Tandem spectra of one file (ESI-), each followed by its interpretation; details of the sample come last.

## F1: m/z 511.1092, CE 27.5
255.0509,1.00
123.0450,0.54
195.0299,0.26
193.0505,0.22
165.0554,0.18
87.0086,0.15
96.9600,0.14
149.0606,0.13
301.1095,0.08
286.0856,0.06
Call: Ion formula C22H23O14-; adduct and structure open.
Peak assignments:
  m/z 301.1095 C17H17O5-
  m/z 255.0509 C11H11O7-
  m/z 195.0299 C9H7O5-
  m/z 193.0505 C10H9O4-
  m/z 165.0554 C9H9O3-
  m/z 149.0606 C9H9O2-
  m/z 123.0450 C7H7O2-
  m/z 87.0086 C3H3O3-

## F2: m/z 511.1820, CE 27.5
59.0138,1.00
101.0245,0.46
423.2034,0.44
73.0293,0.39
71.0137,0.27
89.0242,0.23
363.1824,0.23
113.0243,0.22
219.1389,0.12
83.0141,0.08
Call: Ion formula C24H31O12-; adduct and structure open.
Peak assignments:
  m/z 423.2034 C22H31O8- (C2O4 lost)
  m/z 363.1824 C20H27O6-
  m/z 219.1389 C14H19O2-
  m/z 113.0243 C5H5O3-
  m/z 101.0245 C4H5O3-
  m/z 89.0242 C3H5O3-
  m/z 83.0141 C4H3O2-
  m/z 73.0293 C3H5O2-
  m/z 71.0137 C3H3O2-
  m/z 59.0138 C2H3O2-

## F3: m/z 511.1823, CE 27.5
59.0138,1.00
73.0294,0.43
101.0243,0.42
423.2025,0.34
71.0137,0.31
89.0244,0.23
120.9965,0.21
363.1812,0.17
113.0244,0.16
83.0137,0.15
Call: Ion formula C24H31O12-; adduct and structure open.
Peak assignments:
  m/z 423.2025 C22H31O8- (C2O4 lost)
  m/z 363.1812 C20H27O6-
  m/z 113.0244 C5H5O3-
  m/z 101.0243 C4H5O3-
  m/z 89.0244 C3H5O3-
  m/z 83.0137 C4H3O2-
  m/z 73.0294 C3H5O2-
  m/z 71.0137 C3H3O2-
  m/z 59.0138 C2H3O2-

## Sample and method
Study organism: Selaginella moellendorffii
MS platform: Q Exactive
Study: Reference metabolome of Selaginella moellendorffii, several tissues, redundant spectra removed
